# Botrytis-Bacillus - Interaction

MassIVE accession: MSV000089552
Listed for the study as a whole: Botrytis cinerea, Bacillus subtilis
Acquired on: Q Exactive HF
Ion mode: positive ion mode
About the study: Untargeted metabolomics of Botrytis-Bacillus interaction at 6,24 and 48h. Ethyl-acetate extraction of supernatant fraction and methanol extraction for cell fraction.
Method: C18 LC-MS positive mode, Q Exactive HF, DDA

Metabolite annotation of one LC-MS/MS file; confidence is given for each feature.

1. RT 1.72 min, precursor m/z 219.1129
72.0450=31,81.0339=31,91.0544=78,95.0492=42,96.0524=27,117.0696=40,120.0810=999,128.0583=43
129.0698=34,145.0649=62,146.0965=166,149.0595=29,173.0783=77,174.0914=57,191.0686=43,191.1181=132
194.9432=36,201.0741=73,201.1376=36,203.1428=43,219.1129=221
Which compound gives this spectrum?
Composition C12H15N2O2+; not identified further. Class: Carboxylic acids and derivatives. (p = 1.00).
Candidates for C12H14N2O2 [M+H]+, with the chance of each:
Cyclo(L-Phe-Ala), CC1NC(=O)C(Cc2ccccc2)NC1=O (0.46)
none of these (0.54)

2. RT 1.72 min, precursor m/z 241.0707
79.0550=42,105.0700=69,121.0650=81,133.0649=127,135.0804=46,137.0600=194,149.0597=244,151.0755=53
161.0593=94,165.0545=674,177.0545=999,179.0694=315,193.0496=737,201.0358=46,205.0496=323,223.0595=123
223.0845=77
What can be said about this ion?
Level 3: related to the [M+H]+ ion of Asperochrin F, CC1OC(=O)c2c(ccc(O)c2O)C1O, with +CH2O (+30.0106 Da). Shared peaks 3, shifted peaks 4. Ion C11H13O6+, neutral C11H12O6. The scaffold is a hypothesis.

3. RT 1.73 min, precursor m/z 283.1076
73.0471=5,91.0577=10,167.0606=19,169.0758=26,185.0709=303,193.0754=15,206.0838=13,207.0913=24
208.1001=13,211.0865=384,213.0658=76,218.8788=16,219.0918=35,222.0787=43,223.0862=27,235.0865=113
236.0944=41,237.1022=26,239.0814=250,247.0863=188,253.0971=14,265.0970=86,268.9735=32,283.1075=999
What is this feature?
Composition C16H15N2O3+; not identified further. (p = 1.00)

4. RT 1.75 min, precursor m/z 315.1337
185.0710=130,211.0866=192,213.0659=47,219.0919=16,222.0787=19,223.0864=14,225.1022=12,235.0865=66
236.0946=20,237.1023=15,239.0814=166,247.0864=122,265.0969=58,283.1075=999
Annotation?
Likely formula C17H18N2O4 ([M+H]+, ion C17H19N2O4+). Class: Harmala alkaloids. (p = 0.99).
Candidates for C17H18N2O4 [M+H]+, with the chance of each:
COC(CC(=O)c1nccc2c1[nH]c1ccccc12)C(O)CO (in silico) (0.18)
none of these (0.82)

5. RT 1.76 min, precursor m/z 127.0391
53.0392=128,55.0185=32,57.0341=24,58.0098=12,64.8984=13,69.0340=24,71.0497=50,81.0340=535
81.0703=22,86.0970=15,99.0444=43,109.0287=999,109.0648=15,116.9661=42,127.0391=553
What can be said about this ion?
Composition C6H7O3+; not identified further. Possibly formed in the source. (p = 1.00)

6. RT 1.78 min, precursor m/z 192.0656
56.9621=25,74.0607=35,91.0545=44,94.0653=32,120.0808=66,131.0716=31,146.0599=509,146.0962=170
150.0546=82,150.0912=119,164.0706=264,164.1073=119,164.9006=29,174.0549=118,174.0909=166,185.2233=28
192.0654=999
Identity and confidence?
Composition C10H10NO3+; not identified further. (p = 0.99)

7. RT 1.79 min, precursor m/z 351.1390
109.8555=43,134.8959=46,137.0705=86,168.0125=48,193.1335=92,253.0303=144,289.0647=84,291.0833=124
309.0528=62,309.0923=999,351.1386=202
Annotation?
Unknown.

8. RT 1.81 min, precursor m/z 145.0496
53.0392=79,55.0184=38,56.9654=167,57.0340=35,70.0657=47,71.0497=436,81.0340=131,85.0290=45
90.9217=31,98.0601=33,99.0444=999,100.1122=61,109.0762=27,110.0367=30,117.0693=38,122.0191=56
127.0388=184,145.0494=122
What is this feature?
Composition C6H9O4+; not identified further. Possibly formed in the source. (p = 1.00)
